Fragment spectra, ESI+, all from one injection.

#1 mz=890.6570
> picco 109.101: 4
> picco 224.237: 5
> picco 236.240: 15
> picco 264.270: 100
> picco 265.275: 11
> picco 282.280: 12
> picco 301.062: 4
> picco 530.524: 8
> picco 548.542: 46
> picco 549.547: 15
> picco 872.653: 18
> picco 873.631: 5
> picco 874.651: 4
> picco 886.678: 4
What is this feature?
C48H92NO13+; most likely C48H91NO13 as [M+H]+. No structure assigned. Class: Sphingolipids. Elutes at 543 s.
Assigned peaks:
- 109.101: C8H13+
- 224.237: C15H30N+
- 264.270: C18H34N+
- 282.280: C18H36NO+
- 548.542: C36H70NO2+
- 872.653: C48H90NO12+ (loss of H2O)
- 873.631: C48H89O13+ (loss of NH3)

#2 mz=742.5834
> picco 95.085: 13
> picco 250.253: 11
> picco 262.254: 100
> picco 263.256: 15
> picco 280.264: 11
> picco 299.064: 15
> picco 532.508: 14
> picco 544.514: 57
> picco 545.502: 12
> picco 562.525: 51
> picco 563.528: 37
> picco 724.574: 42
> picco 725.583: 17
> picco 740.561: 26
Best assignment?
C42H80NO9+; most likely C42H79NO9 as [M+H]+. No structure assigned. Class: Sphingolipids. Elutes at 533 s.
Assigned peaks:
- 95.085: C7H11+
- 250.253: C17H32N+
- 262.254: C18H32N+
- 280.264: C18H34NO+
- 532.508: C35H66NO2+
- 544.514: C36H66NO2+
- 562.525: C36H68NO3+
- 724.574: C42H78NO8+ (loss of H2O)
- 725.583: C42H79NO8+•

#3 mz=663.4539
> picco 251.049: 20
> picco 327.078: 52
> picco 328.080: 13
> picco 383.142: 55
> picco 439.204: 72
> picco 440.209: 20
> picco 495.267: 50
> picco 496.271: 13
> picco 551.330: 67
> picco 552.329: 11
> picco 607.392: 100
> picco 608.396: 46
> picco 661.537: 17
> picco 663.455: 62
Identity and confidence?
Tentative: Tris(2,4-di-tert-butylphenyl)phosphate (C42H63O4P, [M+H]+), CC(C)(C)c1ccc(OP(=O)(Oc2ccc(C(C)(C)C)cc2C(C)(C)C)Oc2ccc(C(C)(C)C)cc2C(C)(C)C)c(C(C)(C)C)c1, or a close isomer. Elutes at 545 s.
Assigned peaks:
- 327.078: C18H16O4P+
- 383.142: C22H24O4P+
- 439.204: C26H32O4P+
- 495.267: C30H40O4P+
- 551.330: C34H48O4P+
- 607.392: C38H56O4P+ (loss of C4H8)
- 663.455: C42H64O4P+ precursor

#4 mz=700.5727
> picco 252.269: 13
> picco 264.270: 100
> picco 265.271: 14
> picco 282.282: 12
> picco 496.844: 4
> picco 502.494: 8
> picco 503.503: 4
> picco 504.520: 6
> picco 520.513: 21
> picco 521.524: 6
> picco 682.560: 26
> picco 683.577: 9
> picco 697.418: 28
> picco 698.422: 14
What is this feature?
Lipid: HexCer 18:1;O2/16:0 (C40H77NO8, [M+H]+). Elutes at 531 s.
Assigned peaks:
- 252.269: C17H34N+
- 264.270: C18H34N+
- 520.513: C34H66NO2+
- 682.560: C40H76NO7+ (loss of H2O)

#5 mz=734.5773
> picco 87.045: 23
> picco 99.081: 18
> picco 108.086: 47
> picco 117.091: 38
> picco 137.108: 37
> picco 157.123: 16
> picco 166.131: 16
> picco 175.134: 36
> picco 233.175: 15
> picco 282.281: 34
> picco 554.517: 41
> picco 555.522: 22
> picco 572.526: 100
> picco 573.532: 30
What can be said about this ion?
C40H80NO10+; most likely C40H79NO10 as [M+H]+. No structure assigned. Elutes at 496 s.
Assigned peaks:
- 87.045: C4H7O2+
- 99.081: C6H11O+
- 117.091: C6H13O2+
- 157.123: C9H17O2+
- 175.134: C9H19O3+
- 233.175: C12H25O4+
- 282.281: C18H36NO+
- 554.517: C34H68NO4+
- 572.526: C34H70NO5+

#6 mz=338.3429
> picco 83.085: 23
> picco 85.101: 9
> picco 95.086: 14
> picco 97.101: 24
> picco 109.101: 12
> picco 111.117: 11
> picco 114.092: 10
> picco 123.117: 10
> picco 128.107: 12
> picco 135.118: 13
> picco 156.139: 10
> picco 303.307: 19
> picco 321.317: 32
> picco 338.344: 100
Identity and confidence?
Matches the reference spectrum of FA 22:1 amide: C22H43NO, ion [M+H]+. Double-bond position and branching are not determined. Belongs to fatty acid amide. Elutes at 488 s.
Assigned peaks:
- 83.085: C6H11+
- 85.101: C6H13+
- 95.086: C7H11+
- 97.101: C7H13+
- 109.101: C8H13+
- 111.117: C8H15+
- 114.092: C6H12NO+
- 123.117: C9H15+
- 128.107: C7H14NO+
- 135.118: C10H15+
- 156.139: C9H18NO+
- 303.307: C22H39+ (loss of H2O + NH3)
- 321.317: C22H41O+ (loss of NH3)
- 338.344: C22H44NO+ precursor

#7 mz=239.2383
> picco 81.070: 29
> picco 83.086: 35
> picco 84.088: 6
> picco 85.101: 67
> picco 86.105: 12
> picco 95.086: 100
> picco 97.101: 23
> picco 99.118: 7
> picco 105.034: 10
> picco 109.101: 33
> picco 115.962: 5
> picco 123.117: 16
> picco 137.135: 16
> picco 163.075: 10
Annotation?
Ion formula C16H31O+; adduct and structure open. Class: Fatty Acyls. Possibly formed in the source. Elutes at 433 s.
Assigned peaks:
- 81.070: C6H9+
- 83.086: C6H11+
- 85.101: C6H13+
- 95.086: C7H11+
- 97.101: C7H13+
- 99.118: C7H15+
- 109.101: C8H13+
- 123.117: C9H15+

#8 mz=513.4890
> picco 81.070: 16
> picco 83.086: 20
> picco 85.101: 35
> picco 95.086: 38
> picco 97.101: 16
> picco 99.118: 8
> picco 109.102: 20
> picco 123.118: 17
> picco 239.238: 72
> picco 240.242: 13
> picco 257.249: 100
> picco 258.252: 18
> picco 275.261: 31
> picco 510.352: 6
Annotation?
Ion formula C32H65O4+; adduct and structure open. Elutes at 434 s.
Assigned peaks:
- 81.070: C6H9+
- 83.086: C6H11+
- 85.101: C6H13+
- 95.086: C7H11+
- 97.101: C7H13+
- 99.118: C7H15+
- 109.102: C8H13+
- 123.118: C9H15+
- 239.238: C16H31O+
- 257.249: C16H33O2+
- 275.261: C16H35O3+

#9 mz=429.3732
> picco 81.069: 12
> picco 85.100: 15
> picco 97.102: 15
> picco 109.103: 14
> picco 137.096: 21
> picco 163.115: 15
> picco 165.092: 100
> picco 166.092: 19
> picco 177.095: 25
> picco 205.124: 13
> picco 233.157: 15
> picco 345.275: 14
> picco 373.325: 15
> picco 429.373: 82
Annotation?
Ion formula C29H49O2+; adduct and structure open. Elutes at 541 s.
Assigned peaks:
- 97.102: C7H13+
- 137.096: C9H13O+
- 165.092: C10H13O2+
- 205.124: C13H17O2+
- 429.373: C29H49O2+ precursor

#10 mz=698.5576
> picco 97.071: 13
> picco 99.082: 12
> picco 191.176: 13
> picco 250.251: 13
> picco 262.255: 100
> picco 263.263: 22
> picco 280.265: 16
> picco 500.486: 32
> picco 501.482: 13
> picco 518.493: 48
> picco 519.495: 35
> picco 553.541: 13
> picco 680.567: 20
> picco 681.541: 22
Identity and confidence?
C40H76NO8+; most likely C40H75NO8 as [M+H]+. No structure assigned. Class: Sphingolipids. Elutes at 514 s.
Assigned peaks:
- 99.082: C6H11O+
- 262.255: C18H32N+
- 280.265: C18H34NO+
- 500.486: C34H62NO+
- 518.493: C34H64NO2+
- 519.495: C38H63+

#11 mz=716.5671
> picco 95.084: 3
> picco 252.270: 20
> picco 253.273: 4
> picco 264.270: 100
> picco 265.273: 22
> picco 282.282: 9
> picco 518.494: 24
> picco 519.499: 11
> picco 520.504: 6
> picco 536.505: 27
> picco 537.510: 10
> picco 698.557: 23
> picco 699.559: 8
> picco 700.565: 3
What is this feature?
C40H78NO9+; most likely C40H77NO9 as [M+H]+. No structure assigned. Class: Sphingolipids. Elutes at 517 s.
Assigned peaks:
- 252.270: C17H34N+
- 264.270: C18H34N+
- 282.282: C18H36NO+
- 518.494: C34H64NO2+
- 536.505: C34H66NO3+
- 698.557: C40H76NO8+ (loss of H2O)

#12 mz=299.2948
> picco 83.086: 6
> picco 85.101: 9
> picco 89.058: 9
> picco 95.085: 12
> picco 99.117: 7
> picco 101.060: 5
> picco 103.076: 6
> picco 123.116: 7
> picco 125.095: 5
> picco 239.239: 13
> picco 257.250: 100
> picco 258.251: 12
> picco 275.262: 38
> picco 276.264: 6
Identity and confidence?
C19H39O2+; most likely C19H38O2 as [M+H]+. No structure assigned. Elutes at 434 s.
Chance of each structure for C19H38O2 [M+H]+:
- Isopropyl palmitate, CCCCCCCCCCCCCCCC(=O)OC(C)C 52%
- Propyl palmitate, CCCCCCCCCCCCCCCC(=O)OCCC 5%
- something else 43%
Assigned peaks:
- 83.086: C6H11+
- 85.101: C6H13+
- 99.117: C7H15+
- 101.060: C5H9O2+
- 103.076: C5H11O2+
- 239.239: C16H31O+ (loss of C3H8O)
- 257.250: C16H33O2+ (loss of C3H6)

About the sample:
Species: Homo sapiens
MS platform: maXis
Study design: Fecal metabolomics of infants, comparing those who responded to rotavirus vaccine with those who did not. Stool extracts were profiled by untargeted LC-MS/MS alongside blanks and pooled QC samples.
Clinical group: rotavirus vaccine responder
Material: stool
Extract: 90% ethanol
Cesarean delivery: No
Treatment: antibiotic use: <1 week
Project: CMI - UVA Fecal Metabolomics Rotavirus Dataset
